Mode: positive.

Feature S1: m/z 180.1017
{56.9653, 12} | {72.9373, 2} | {97.9915, 5} | {110.0966, 2} [C7H12N+] | {113.9638, 3} | {116.0019, 3} | {116.9720, 4} | {120.0809, 13} [C8H10N+] | {121.0889, 8} [C8H11N+•] | {134.0968, 2} [C9H12N+] | {136.1124, 3} [C9H14N+] | {138.0914, 11} [C8H12NO+] | {162.0915, 8} [C10H12NO+] | {180.1020, 100} [C10H14NO2+ precursor]
Annotation?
Ion formula C10H14NO2+; adduct and structure open. Observed at 238 s.

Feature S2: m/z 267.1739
{105.0334, 14} [C7H5O+] | {107.0858, 8} [C8H11+] | {169.1015, 13} [C13H13+] | {173.0966, 9} [C12H13O+] | {187.1118, 11} [C13H15O+] | {193.1017, 8} [C15H13+] | {197.0961, 16} [C14H13O+] | {207.1173, 9} [C16H15+] | {209.1325, 19} [C16H17+] | {211.1118, 100} [C15H15O+] | {212.1156, 8} | {225.1275, 11} [C16H17O+] | {249.1644, 19} [C19H21+] | {267.1747, 65} [C19H23O+ precursor]
Which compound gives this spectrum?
Ion formula C19H23O+; adduct and structure open. Observed at 242 s.

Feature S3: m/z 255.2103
{81.0703, 10} [C6H9+] | {93.0698, 5} [C7H9+] | {95.0856, 11} [C7H11+] | {105.0703, 4} [C8H9+] | {107.0859, 5} [C8H11+] | {109.1016, 5} [C8H13+] | {145.1015, 12} [C11H13+] | {147.1170, 9} [C11H15+] | {159.1171, 16} [C12H15+] | {161.1328, 4} [C12H17+] | {173.1325, 15} [C13H17+] | {176.9386, 4} | {199.1485, 5} [C15H19+] | {255.2108, 100} [C19H27+ precursor]
What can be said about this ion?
Ion formula C19H27+; adduct and structure open. Likely class: Steroids and steroid derivatives. Observed at 251 s.

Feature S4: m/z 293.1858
{83.0858, 5} [C6H11+] | {108.0809, 36} [C7H10N+] | {126.0915, 6} [C7H12NO+] | {150.0916, 13} [C9H12NO+] | {168.1022, 100} [C9H14NO2+] | {169.1056, 4} | {275.1757, 4} [C16H23N2O2+] | {293.1848, 6} [C16H25N2O3+ precursor]
What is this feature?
Ion formula C16H25N2O3+; adduct and structure open. Observed at 292 s.

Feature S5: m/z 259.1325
{151.0755, 21} [C9H11O2+] | {165.0911, 40} [C10H13O2+] | {175.0750, 10} [C11H11O2+] | {189.0911, 28} [C12H13O2+] | {189.1272, 10} [C13H17O+] | {203.1068, 14} [C13H15O2+] | {213.1270, 17} [C15H17O+] | {215.1070, 46} [C14H15O2+] | {217.1228, 26} [C14H17O2+] | {225.1320, 16} | {226.0989, 15} [C15H14O2+•] | {231.1382, 60} [C15H19O2+] | {241.1228, 43} [C16H17O2+] | {259.1327, 100} [C16H19O3+ precursor]
What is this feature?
Ion formula C16H19O3+; adduct and structure open. Observed at 304 s.

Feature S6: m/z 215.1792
{81.0701, 7} [C6H9+] | {93.0699, 5} [C7H9+] | {95.0855, 6} [C7H11+] | {105.0699, 10} [C8H9+] | {107.0855, 9} [C8H11+] | {119.0856, 10} [C9H11+] | {121.1012, 8} [C9H13+] | {131.0855, 5} [C10H11+] | {133.1011, 14} [C10H13+] | {145.1012, 10} [C11H13+] | {159.1169, 15} [C12H15+] | {173.1325, 8} [C13H17+] | {187.1482, 5} [C14H19+] | {215.1796, 100} [C16H23+ precursor]
Identity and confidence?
Ion formula C16H23+; adduct and structure open. May be an in-source fragment. Observed at 307 s.

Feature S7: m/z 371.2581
{145.1012, 38} [C11H13+] | {147.1169, 99} [C11H15+] | {159.1170, 8} [C12H15+] | {161.1325, 11} [C12H17+] | {165.1275, 12} [C11H17O+] | {199.1482, 13} [C15H19+] | {211.1482, 9} [C16H19+] | {213.1638, 10} [C16H21+] | {307.2417, 16} [C23H31+] | {325.2525, 100} [C23H33O+] | {326.2560, 13} | {335.2368, 11} [C24H31O+] | {353.2476, 19} [C24H33O2+] | {371.2583, 41} [C24H35O3+ precursor]
Annotation?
Ion formula C24H35O3+; adduct and structure open. Likely class: Steroids and steroid derivatives. Observed at 330 s.

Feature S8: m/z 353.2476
{119.0857, 11} [C9H11+] | {143.0857, 8} [C11H11+] | {145.1012, 11} [C11H13+] | {147.1165, 10} [C11H15+] | {169.1014, 7} [C13H13+] | {197.1326, 7} [C15H17+] | {199.1484, 13} [C15H19+] | {211.1482, 17} [C16H19+] | {225.1642, 7} [C17H21+] | {243.1380, 9} [C16H19O2+] | {307.2418, 12} [C23H31+] | {317.2266, 8} [C24H29+] | {335.2368, 32} [C24H31O+] | {353.2479, 100} [C24H33O2+ precursor]
Annotation?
Ion formula C24H33O2+; adduct and structure open. Likely class: Steroids and steroid derivatives. Observed at 331 s.

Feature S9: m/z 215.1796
{81.0702, 4} [C6H9+] | {93.0700, 5} [C7H9+] | {95.0856, 8} [C7H11+] | {105.0700, 9} [C8H9+] | {107.0857, 9} [C8H11+] | {109.1013, 5} [C8H13+] | {119.0857, 11} [C9H11+] | {121.1013, 9} [C9H13+] | {133.1013, 12} [C10H13+] | {145.1014, 9} [C11H13+] | {147.1170, 4} [C11H15+] | {159.1171, 14} [C12H15+] | {173.1328, 7} [C13H17+] | {215.1799, 100} [C16H23+ precursor]
Best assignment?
Ion formula C16H23+; adduct and structure open. Observed at 344 s.

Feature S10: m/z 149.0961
{79.0545, 4} [C6H7+] | {81.0703, 1} | {91.0544, 2} [C7H7+] | {93.0701, 14} [C7H9+] | {105.0337, 28} [C7H5O+] | {105.0701, 7} [C8H9+] | {107.0855, 3} [C8H11+] | {121.0286, 2} | {121.1014, 17} [C9H13+] | {123.0808, 1} | {149.0964, 100} [C10H13O+ precursor]
What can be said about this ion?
Ion formula C10H13O+; adduct and structure open. Observed at 349 s.

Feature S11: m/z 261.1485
{99.0442, 34} [C5H7O2+] | {101.0599, 16} [C5H9O2+] | {133.1015, 23} [C10H13+] | {135.0805, 15} [C9H11O+] | {147.0807, 34} [C10H11O+] | {159.0809, 18} [C11H11O+] | {173.0963, 15} [C12H13O+] | {183.1171, 16} [C14H15+] | {199.1120, 30} [C14H15O+] | {201.1276, 20} [C14H17O+] | {215.1436, 45} [C15H19O+] | {225.1276, 17} [C16H17O+] | {243.1383, 100} [C16H19O2+] | {261.1488, 77} [C16H21O3+ precursor]
Identity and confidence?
Likely formula C16H20O3 ([M+H]+, ion C16H21O3+). Observed at 354 s.
Structure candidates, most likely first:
- CC(O)C=CC1C=CC(=O)C1=CCCCCCC(=O)O as [M+H-H2O]+ (0.05)
- CC=CCC1C=CC(=O)C1=CCC1CCCC(=O)O1 as [M+H]+ (0.05)
- not listed (0.90)

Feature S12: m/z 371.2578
{81.0701, 7} [C6H9+] | {95.0856, 13} [C7H11+] | {121.1011, 4} [C9H13+] | {133.1007, 5} [C10H13+] | {135.1170, 5} [C10H15+] | {147.0801, 4} [C10H11O+] | {149.0961, 21} [C10H13O+] | {161.0966, 12} [C11H13O+] | {173.0973, 4} | {175.1114, 6} [C12H15O+] | {217.1587, 4} [C15H21O+] | {235.1694, 33} [C15H23O2+] | {335.2385, 4} [C24H31O+] | {371.2587, 100} [C24H35O3+ precursor]
Identity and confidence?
Ion formula C24H35O3+; adduct and structure open. Observed at 370 s.

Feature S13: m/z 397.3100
{81.0705, 24} [C6H9+] | {95.0855, 30} [C7H11+] | {107.0860, 24} [C8H11+] | {109.1016, 24} [C8H13+] | {121.1014, 30} [C9H13+] | {133.1019, 21} [C10H13+] | {135.1170, 29} [C10H15+] | {147.1172, 32} [C11H15+] | {149.1330, 20} [C11H17+] | {161.1329, 34} [C12H17+] | {175.1492, 20} [C13H19+] | {201.1639, 48} [C15H21+] | {215.1801, 24} [C16H23+] | {397.3104, 100} [C27H41O2+ precursor]
Identity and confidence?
Ion formula C27H41O2+; adduct and structure open. Observed at 371 s.

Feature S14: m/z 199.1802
{72.0448, 7} [C3H6NO+] | {74.0968, 100} [C4H12N+] | {83.0859, 7} [C6H11+] | {90.9766, 44} | {91.0543, 60} [C7H7+] | {92.0579, 7} | {100.0758, 37} [C5H10NO+] | {116.9615, 17} | {117.9596, 50} | {128.9509, 10} | {134.9726, 10} | {135.9705, 21} | {158.1542, 33} [C9H20NO+] | {199.1805, 33} [C11H23N2O+ precursor]
What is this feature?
Ion formula C11H23N2O+; adduct and structure open. Likely class: Organic carbonic acids and derivatives. Observed at 389 s.

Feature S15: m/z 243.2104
{67.0546, 8} [C5H7+] | {91.0175, 8} | {131.0859, 7} [C10H11+] | {145.1019, 14} [C11H13+] | {147.1179, 8} [C11H15+] | {159.1170, 11} [C12H15+] | {173.1327, 11} [C13H17+] | {203.0434, 8} | {243.2106, 100} [C18H27+ precursor]
What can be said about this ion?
Ion formula C18H27+; adduct and structure open. Observed at 395 s.
Structure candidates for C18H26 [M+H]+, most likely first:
- octadeca-8,10-dien-6,12-diyne, CCCCCC#CC=CC=CC#CCCCCC (0.13)
- 1,1,4a,6-tetramethyl-2,3,4,9,10,10a-hexahydrophenanthrene, Cc1ccc2c(c1)C1(C)CCCC(C)(C)C1CC2 (0.03)
- not listed (0.84)

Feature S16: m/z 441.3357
{69.0703, 7} [C5H9+] | {81.0702, 21} [C6H9+] | {95.0858, 16} [C7H11+] | {109.1012, 25} [C8H13+] | {123.1170, 8} [C9H15+] | {135.1169, 5} [C10H15+] | {149.0961, 26} [C10H13O+] | {165.0910, 100} [C10H13O2+] | {177.0912, 5} [C11H13O2+] | {189.0909, 4} [C12H13O2+] | {191.1048, 5} | {203.1078, 7} [C13H15O2+] | {205.1226, 7} [C13H17O2+] | {441.3315, 16} [C29H45O3+ precursor]
Identity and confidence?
Ion formula C29H45O3+; adduct and structure open. Likely class: Prenol lipids. Observed at 401 s.

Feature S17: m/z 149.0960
{67.0547, 1} | {69.0703, 1} [C5H9+] | {79.0544, 4} [C6H7+] | {81.0701, 4} [C6H9+] | {91.0543, 2} [C7H7+] | {93.0700, 19} [C7H9+] | {105.0699, 6} [C8H9+] | {107.0857, 5} [C8H11+] | {119.0859, 1} [C9H11+] | {121.0285, 4} | {121.1013, 16} [C9H13+] | {122.1046, 1} | {126.9715, 1} | {149.0963, 100} [C10H13O+ precursor]
Identity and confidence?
Ion formula C10H13O+; adduct and structure open. Observed at 417 s.

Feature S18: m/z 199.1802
{74.0968, 100} [C4H12N+] | {76.9332, 5} | {90.9767, 54} | {91.0543, 54} [C7H7+] | {92.0579, 7} | {100.0758, 24} [C5H10NO+] | {115.9643, 25} | {116.9617, 7} | {117.9594, 71} | {128.9509, 8} | {134.9725, 7} | {135.9705, 23} | {158.1539, 35} [C9H20NO+] | {199.1806, 34} [C11H23N2O+ precursor]
Annotation?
Ion formula C11H23N2O+; adduct and structure open. Likely class: Organic carbonic acids and derivatives. Observed at 423 s.

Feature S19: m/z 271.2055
{91.0546, 2} [C7H7+] | {107.0860, 3} [C8H11+] | {109.1012, 14} [C8H13+] | {135.0808, 2} [C9H11O+] | {138.9755, 2} | {209.7904, 2} | {271.2058, 100} [C19H27O+ precursor]
What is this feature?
Ion formula C19H27O+; adduct and structure open. Observed at 432 s.
Structure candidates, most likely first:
- COc1cc2c(cc1C)CCC1C(=CCCC1(C)C)C2 as [M+H]+ (0.22)
- CC12CCC3C(=C1C=CC2=O)CCC1CCCCC13C as [M+H]+ (0.12)
- CC(C)c1ccc2c(c1)C(O)CC1C(C)(O)CCCC21C as [M+H-H2O]+ (0.08)
- not listed (0.58)

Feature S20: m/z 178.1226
{50.9409, 5} | {58.0656, 27} [C3H8N+] | {88.0217, 25} | {91.0543, 8} [C7H7+] | {102.9483, 7} | {112.9663, 10} | {119.0492, 62} [C8H7O+] | {130.9772, 7} | {154.9031, 7} | {155.9750, 24} | {156.8077, 6} | {164.0197, 5} | {178.1223, 100} [C11H16NO+ precursor]
Which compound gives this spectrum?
Ion formula C11H16NO+; adduct and structure open. Observed at 438 s.
Structure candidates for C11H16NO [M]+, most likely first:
- trimethyl(phenacyl)azanium, C[N+](C)(C)CC(=O)c1ccccc1 (0.23)
- (3-formylphenyl)methyl-trimethylazanium, C[N+](C)(C)Cc1cccc(C=O)c1 (0.18)
- (2-formylphenyl)methyl-trimethylazanium, C[N+](C)(C)Cc1ccccc1C=O (0.17)
- (4-formylphenyl)methyl-trimethylazanium, C[N+](C)(C)Cc1ccc(C=O)cc1 (0.04)
- not listed (0.38)

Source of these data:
Sample origin: Rattus norvegicus
Instrument: Q Exactive
Preparation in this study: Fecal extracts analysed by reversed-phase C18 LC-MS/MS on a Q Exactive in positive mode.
Run details: material: feces; treatment: control diet; setting: chronic disruption of rhythms
Title: ONR Primary - Rat - fecal
MassIVE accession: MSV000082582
